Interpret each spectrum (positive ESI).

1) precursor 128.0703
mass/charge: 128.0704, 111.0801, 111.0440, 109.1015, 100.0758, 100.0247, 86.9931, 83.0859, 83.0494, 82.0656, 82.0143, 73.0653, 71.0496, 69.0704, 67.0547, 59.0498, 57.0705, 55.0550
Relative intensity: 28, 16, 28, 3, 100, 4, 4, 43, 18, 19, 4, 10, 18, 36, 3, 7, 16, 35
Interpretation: The ion is C6H10NO2+. Estimated probability 0.98. Elutes at 2.1 min.
Peak assignments: 128.0704 precursor; 111.0440 C6H7O2+ (loss of NH3); 100.0758 C5H10NO+ (loss of CO); 83.0494 C5H7O+ (loss of CH3NO); 82.0656 C5H8N+ (loss of CH2O2); 73.0653 C4H9O+ (loss of C2HNO); 71.0496 C4H7O+ (loss of C2H3NO); 69.0704 C5H9+ (loss of CHNO2); 59.0498 C3H7O+ (loss of C3H3NO); 57.0705 C4H9+ (loss of C2HNO2); 55.0550 C4H7+ (loss of C2H3NO2)

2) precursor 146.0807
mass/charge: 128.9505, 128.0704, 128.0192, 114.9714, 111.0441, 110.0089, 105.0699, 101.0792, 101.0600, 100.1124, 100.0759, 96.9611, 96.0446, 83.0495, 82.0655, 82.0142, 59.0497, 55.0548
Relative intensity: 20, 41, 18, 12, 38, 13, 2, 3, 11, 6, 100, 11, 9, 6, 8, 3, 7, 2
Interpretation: Ion C6H12NO3+, likely [M+H]+ of C6H11NO3; structure open. Estimated probability 0.93. Elutes at 2.1 min.
Candidates for C6H11NO3 [M+H]+, with the chance of each: adipamic acid, NC(=O)CCCCC(=O)O (17%); other (83%)
Peak assignments: 128.0704 C6H10NO2+ (loss of H2O); 111.0441 C6H7O2+ (loss of H2O + NH3); 101.0600 C5H9O2+ (loss of CH3NO); 100.0759 C5H10NO+ (loss of CH2O2); 96.0446 C5H6NO+ (loss of CH6O2); 83.0495 C5H7O+ (loss of CH5NO2); 82.0655 C5H8N+ (loss of CH2O2 + H2O); 59.0497 C3H7O+ (loss of C3H5NO2)

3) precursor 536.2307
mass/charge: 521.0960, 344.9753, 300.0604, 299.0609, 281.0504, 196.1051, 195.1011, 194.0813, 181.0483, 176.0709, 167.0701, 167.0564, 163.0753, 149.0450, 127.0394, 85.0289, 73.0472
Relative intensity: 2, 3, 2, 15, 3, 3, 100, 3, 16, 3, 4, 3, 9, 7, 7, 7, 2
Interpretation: Ion C23H38NO13+, likely [M+NH4]+ of C23H34O13; structure open. Estimated probability 0.99. Elutes at 7.4 min.
Peak assignments: 299.0609 C9H15O11+; 195.1011 C11H15O3+; 181.0483 C9H9O4+; 163.0753 C10H11O2+; 149.0450 C5H9O5+; 127.0394 C6H7O3+; 85.0289 C4H5O2+

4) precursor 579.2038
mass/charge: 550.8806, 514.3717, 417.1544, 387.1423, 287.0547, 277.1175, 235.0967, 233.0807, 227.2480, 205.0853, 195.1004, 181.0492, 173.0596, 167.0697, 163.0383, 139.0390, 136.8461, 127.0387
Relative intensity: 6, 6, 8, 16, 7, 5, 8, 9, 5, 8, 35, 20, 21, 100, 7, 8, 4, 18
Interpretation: The ion is C28H35O13+. Class: Lignan glycosides. Estimated probability 1.00. Elutes at 7.4 min.
Candidates for C28H36O14 [M+H-H2O]+, with the chance of each: COc1cc(C2OCC3(OC4OC(CO)C(O)C(O)C4O)C(c4cc(OC)c(O)c(OC)c4)OCC23)cc(OC)c1O (15%); other (85%)
Peak assignments: 417.1544 C22H25O8+; 387.1423 C21H23O7+; 287.0547 C15H11O6+; 235.0967 C13H15O4+; 233.0807 C13H13O4+; 205.0853 C12H13O3+; 195.1004 C11H15O3+; 181.0492 C9H9O4+; 173.0596 C11H9O2+; 167.0697 C9H11O3+; 163.0383 C9H7O3+; 139.0390 C7H7O3+; 127.0387 C6H7O3+

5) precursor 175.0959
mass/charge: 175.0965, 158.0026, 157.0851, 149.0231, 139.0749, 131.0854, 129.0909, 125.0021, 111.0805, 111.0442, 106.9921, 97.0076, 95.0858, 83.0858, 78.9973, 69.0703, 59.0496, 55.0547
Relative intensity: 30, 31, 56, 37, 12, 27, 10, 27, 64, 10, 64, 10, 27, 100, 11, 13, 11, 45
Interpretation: Ion C8H15O4+, likely [M+H]+ of C8H14O4; structure open. Estimated probability 0.91. Elutes at 7.8 min.
Peak assignments: 175.0965 precursor; 157.0851 C8H13O3+ (loss of H2O); 139.0749 C8H11O2+ (loss of 2 H2O); 129.0909 C7H13O2+ (loss of CH2O2); 111.0805 C7H11O+ (loss of CH2O2 + H2O); 111.0442 C6H7O2+ (loss of C2H8O2); 95.0858 C7H11+ (loss of CH4O4); 83.0858 C6H11+ (loss of C2H4O4); 69.0703 C5H9+; 59.0496 C3H7O+; 55.0547 C4H7+

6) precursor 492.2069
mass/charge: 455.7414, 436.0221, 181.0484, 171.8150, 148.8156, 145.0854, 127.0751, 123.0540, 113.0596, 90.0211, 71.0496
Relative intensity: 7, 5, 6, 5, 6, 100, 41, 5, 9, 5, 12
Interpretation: Ion C21H34NO12+, likely [M+NH4]+ of C21H30O12; structure open. Estimated probability 0.94. Elutes at 7.8 min.
Peak assignments: 181.0484 C9H9O4+; 145.0854 C7H13O3+; 127.0751 C7H11O2+; 113.0596 C6H9O2+; 71.0496 C4H7O+

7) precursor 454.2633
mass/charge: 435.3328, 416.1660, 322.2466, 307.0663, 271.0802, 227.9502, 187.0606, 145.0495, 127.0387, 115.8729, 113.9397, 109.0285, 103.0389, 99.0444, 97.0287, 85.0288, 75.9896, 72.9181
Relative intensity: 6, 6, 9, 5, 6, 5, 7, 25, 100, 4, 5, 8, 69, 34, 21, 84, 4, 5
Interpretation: Ion C20H40NO10+, likely [M+NH4]+ of C20H36O10; structure open. Class: Saccharolipids. Estimated probability 0.96. Elutes at 8.1 min.
Candidates for C20H36O10 [M+NH4]+, with the chance of each: CCCCCC(CC)OC1OC(COC(=O)CC(C)(O)CC(=O)O)C(O)C(O)C1O (16%); CCCCCCCCOC1OC(COC(=O)CC(C)(O)CC(=O)O)C(O)C(O)C1O (in silico) (3%); other (81%)
Peak assignments: 187.0606 C8H11O5+; 145.0495 C6H9O4+; 127.0387 C6H7O3+; 109.0285 C6H5O2+; 103.0389 C4H7O3+; 99.0444 C5H7O2+; 97.0287 C5H5O2+; 85.0288 C4H5O2+

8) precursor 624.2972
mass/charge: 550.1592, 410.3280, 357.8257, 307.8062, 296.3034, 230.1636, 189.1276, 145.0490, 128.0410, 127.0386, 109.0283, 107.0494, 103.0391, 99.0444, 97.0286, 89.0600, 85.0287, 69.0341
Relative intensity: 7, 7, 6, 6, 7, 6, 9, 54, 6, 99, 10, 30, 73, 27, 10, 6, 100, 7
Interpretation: Ion C31H46NO12+, likely [M+NH4]+ of C31H42O12; structure open. Class: Saccharolipids. Estimated probability 0.92. Elutes at 8.1 min.
Candidates for C31H42O12 [M+NH4]+, with the chance of each: CC(O)(CC(=O)O)CC(=O)OCC1OC(OC(CCCCc2ccc(O)cc2)CCc2ccc(O)cc2)C(O)C(O)C1O (in silico) (15%); other (85%)
Peak assignments: 189.1276 C13H17O+; 145.0490 C6H9O4+; 127.0386 C6H7O3+; 109.0283 C6H5O2+; 107.0494 C7H7O+; 103.0391 C4H7O3+; 99.0444 C5H7O2+; 97.0286 C5H5O2+; 89.0600 C4H9O2+; 85.0287 C4H5O2+; 69.0341 C4H5O+

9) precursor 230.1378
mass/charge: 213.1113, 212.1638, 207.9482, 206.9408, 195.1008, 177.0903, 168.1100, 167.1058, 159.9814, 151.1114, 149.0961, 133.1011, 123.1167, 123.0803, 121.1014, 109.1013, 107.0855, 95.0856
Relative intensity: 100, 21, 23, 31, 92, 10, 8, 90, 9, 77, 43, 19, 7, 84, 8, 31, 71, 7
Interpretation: The ion is C11H20NO4+. Estimated probability 1.00. Elutes at 8.3 min.
Peak assignments: 213.1113 C11H17O4+ (loss of NH3); 195.1008 C11H15O3+ (loss of H2O + NH3); 177.0903 C11H13O2+ (loss of 2 H2O + NH3); 167.1058 C10H15O2+ (loss of CH5NO2); 151.1114 C10H15O+ (loss of CH5NO3); 149.0961 C10H13O+ (loss of CH7NO3); 133.1011 C10H13+ (loss of CH7NO4); 123.1167 C9H15+; 123.0803 C8H11O+; 121.1014 C9H13+; 109.1013 C8H13+; 107.0855 C8H11+; 95.0856 C7H11+

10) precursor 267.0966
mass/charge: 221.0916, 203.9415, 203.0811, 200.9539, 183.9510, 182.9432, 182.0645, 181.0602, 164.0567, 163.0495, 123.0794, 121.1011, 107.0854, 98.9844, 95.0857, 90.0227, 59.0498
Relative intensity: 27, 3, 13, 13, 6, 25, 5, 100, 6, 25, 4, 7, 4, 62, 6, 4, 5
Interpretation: Ion C12H15N2O5+, likely [M+H]+ of C12H14N2O5; structure open. Estimated probability 0.91. Elutes at 8.4 min.
Peak assignments: 221.0916 C11H13N2O3+ (loss of CH2O2); 203.0811 C11H11N2O2+ (loss of CH2O2 + H2O); 181.0602 C8H9N2O3+ (loss of C4H6O2); 163.0495 C8H7N2O2+; 121.1011 C9H13+; 95.0857 C7H11+; 59.0498 C3H7O+

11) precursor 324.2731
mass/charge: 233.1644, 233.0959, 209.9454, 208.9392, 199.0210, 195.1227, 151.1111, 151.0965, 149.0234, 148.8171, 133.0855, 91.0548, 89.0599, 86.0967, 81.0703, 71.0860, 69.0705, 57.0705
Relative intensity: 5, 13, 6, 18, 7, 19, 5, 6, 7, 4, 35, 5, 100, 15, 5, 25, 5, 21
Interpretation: Ion C16H38NO5+, likely [M+NH4]+ of C16H34O5; structure open. Class: Organooxygen compounds. Estimated probability 0.96. Elutes at 8.9 min.
Candidates for C16H34O5 [M+NH4]+, with the chance of each: CCCCCCCCOCCOCCOCCOCCO (41%); 2-[2-[2-(2-octan-3-yloxyethoxy)ethoxy]ethoxy]ethanol, CCCCCC(CC)OCCOCCOCCOCCO (12%); 2-[2-[2-(2-octan-2-yloxyethoxy)ethoxy]ethoxy]ethanol, CCCCCCC(C)OCCOCCOCCOCCO (4%); 2-[2-[2-[2-(3-methylheptoxy)ethoxy]ethoxy]ethoxy]ethanol, CCCCC(C)CCOCCOCCOCCOCCO (4%); other (39%)
Peak assignments: 195.1227 C8H19O5+; 151.1111 C10H15O+; 151.0965 C6H15O4+; 133.0855 C6H13O3+; 91.0548 C7H7+; 89.0599 C4H9O2+; 81.0703 C6H9+; 71.0860 C5H11+; 69.0705 C5H9+; 57.0705 C4H9+

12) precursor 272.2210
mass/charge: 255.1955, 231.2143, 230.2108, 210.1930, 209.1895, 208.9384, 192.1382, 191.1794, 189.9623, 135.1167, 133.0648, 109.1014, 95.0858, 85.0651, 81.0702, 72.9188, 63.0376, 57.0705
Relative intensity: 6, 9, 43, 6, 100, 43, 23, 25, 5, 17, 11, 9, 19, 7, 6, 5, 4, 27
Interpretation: The ion is C15H30NO3+. Estimated probability 1.00. Elutes at 9.2 min.
Peak assignments: 255.1955 C15H27O3+ (loss of NH3); 230.2108 C13H28NO2+ (loss of C2H2O); 209.1895 C14H25O+ (loss of CH5NO2); 192.1382 C12H18NO+ (loss of C3H12O2); 191.1794 C14H23+ (loss of CH7NO3); 135.1167 C10H15+; 133.0648 C9H9O+; 109.1014 C8H13+; 95.0858 C7H11+; 85.0651 C5H9O+; 81.0702 C6H9+; 57.0705 C4H9+

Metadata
The study covers: Bacteria, Fungi
Instrument: Q Exactive Plus
This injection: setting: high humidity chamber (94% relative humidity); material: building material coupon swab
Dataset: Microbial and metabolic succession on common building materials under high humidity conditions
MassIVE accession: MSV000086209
